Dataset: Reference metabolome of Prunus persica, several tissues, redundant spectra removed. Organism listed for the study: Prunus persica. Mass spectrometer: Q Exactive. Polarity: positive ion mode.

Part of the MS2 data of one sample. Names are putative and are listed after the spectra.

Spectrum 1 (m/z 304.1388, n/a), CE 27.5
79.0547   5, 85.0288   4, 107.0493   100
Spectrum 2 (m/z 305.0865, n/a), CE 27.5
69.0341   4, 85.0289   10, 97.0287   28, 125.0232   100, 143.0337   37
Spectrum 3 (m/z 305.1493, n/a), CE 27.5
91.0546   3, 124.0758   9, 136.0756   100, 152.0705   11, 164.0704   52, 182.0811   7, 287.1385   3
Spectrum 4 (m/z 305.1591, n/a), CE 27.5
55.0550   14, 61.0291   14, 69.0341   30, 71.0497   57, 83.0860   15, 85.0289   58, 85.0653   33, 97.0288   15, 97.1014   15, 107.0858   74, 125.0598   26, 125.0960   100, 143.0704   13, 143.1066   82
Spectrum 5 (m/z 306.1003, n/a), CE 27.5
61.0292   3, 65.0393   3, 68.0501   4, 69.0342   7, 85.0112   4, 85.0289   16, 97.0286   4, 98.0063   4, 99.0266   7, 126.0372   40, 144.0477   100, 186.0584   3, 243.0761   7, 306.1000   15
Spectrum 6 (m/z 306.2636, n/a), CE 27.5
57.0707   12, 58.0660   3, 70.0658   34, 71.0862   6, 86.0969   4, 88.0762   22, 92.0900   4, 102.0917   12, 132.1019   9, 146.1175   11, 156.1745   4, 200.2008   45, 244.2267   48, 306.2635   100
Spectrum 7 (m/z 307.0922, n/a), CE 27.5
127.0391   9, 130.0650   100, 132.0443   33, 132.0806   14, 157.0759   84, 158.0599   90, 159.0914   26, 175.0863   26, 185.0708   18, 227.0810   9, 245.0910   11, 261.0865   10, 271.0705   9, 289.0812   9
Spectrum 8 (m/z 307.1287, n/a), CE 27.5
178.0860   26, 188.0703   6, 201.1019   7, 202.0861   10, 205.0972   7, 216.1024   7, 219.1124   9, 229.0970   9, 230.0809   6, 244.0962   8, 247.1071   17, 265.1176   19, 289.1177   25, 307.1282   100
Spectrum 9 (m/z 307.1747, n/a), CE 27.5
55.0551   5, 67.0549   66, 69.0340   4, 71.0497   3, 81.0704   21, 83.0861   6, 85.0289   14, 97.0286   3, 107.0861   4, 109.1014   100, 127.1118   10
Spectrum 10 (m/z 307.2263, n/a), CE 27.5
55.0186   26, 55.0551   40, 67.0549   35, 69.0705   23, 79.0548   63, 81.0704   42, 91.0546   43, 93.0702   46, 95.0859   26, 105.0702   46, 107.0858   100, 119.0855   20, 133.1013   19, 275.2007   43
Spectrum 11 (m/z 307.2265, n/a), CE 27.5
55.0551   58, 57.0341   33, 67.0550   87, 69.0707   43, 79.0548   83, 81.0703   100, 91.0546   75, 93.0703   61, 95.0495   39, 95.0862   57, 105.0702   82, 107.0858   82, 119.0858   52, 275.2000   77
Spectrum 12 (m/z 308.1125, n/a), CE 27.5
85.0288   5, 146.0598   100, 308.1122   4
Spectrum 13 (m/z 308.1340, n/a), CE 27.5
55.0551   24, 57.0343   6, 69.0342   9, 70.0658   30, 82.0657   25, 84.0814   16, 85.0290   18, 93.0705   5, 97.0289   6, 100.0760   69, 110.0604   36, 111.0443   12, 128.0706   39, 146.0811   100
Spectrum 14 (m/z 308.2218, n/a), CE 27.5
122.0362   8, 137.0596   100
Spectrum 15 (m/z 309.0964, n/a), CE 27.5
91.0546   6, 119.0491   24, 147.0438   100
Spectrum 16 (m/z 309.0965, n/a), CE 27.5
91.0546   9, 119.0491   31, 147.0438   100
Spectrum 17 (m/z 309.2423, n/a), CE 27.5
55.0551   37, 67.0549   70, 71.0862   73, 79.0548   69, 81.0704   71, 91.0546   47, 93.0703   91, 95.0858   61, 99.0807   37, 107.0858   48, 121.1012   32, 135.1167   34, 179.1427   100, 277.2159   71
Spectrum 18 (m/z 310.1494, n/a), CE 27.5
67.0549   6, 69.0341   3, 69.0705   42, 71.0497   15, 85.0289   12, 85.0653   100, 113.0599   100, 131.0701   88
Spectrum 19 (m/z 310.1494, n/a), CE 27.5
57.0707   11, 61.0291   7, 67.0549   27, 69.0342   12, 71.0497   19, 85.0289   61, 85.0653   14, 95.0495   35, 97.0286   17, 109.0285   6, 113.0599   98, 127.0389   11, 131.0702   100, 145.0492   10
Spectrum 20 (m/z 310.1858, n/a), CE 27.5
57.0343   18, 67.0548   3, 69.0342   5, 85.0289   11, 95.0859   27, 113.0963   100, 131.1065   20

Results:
1 (304.1388): C13H22NO7+; most likely C13H18O7 as [M+NH4]+. No structure assigned. Likely class: Organooxygen compounds.
Ranked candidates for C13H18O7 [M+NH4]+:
  Salicin, OCc1ccccc1OC1OC(CO)C(O)C(O)C1O 0.25
  2-hydroxybenzyl beta-d-glucopyranoside, OCC1OC(OCc2ccccc2O)C(O)C(O)C1O 0.03
  OCc1ccccc1OC1C(CO)OC(O)C(O)C1O 0.03
  something else 0.69
2 (305.0865): C12H17O9+; most likely C12H16O9 as [M+H]+. No structure assigned. (p = 0.99)
3 (305.1493): Composition C16H21N2O4+; not identified further. Likely class: Pyridines and derivatives. (p = 1.00)
4 (305.1591): Composition C14H25O7+; not identified further. (p = 1.00)
5 (306.1003): C12H20NO6S+; most likely C12H19NO6S as [M+H]+. No structure assigned.
Ranked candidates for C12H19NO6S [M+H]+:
  Cc1ncsc1CCOC1OC(CO)C(O)C(O)C1O (in silico) 0.21
  Cc1csc(CCOC2OC(CO)C(O)C(O)C2O)n1 0.03
  something else 0.76
6 (306.2636): Composition C16H36NO4+; not identified further. (p = 0.99)
7 (307.0922): C14H15N2O6+; most likely C14H14N2O6 as [M+H]+. No structure assigned.
8 (307.1287): Composition C15H19N2O5+; not identified further. (p = 0.98)
9 (307.1747): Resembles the [M+H]+ spectrum of 2-(hydroxymethyl)-6-[4-(hydroxymethyl)-1-propan-2-ylcyclohex-3-en-1-yl]oxyoxane-3,4,5-triol (CC(C)C1(OC2OC(CO)C(O)C(O)C2O)CC=C(CO)CC1, m/z 333.1908); the precursor differs by -C2H2. So [M+H]+ of C14H26O7. Likely change: C2H2 fewer. The link is tentative.
10 (307.2263): Composition C19H31O3+; not identified further. (p = 1.00)
11 (307.2265): Composition C19H31O3+; not identified further.
12 (308.1125): Composition C15H18NO6+; not identified further.
13 (308.1340): C12H22NO8+; most likely C12H21NO8 as [M+H]+. No structure assigned.
14 (308.2218): [M+H]+ of Dihydrocapsaicin (C18H29NO3); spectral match. COc1cc(CNC(=O)CCCCCCC(C)C)ccc1O The isomer n-vanillyldecanamide (CCCCCCCCCC(=O)NCc1ccc(O)c(OC)c1) fits about as well. Belongs to Benzenoids > Phenols.
15 (309.0964): Composition C15H17O7+; not identified further. Likely class: Cinnamic acids and derivatives. (p = 1.00)
16 (309.0965): Composition C15H17O7+; not identified further. Likely class: Cinnamic acids and derivatives.
17 (309.2423): Composition C19H33O3+; not identified further. Likely class: Fatty Acyls. (p = 1.00)
18 (310.1494): C12H24NO8+; most likely C12H20O8 as [M+NH4]+. No structure assigned.
19 (310.1494): C12H24NO8+; most likely C12H20O8 as [M+NH4]+. No structure assigned.
20 (310.1858): Level 3: related to the [M+NH4]+ ion of 2-(hydroxymethyl)-6-(3-hydroxy-6-methylheptoxy)oxane-3,4,5-triol, CC(C)CCC(O)CCOC1OC(CO)C(O)C(O)C1O, with -CH4 (-16.0313 Da). Likely C13H24O7, observed as [M+NH4]+. The link is tentative.
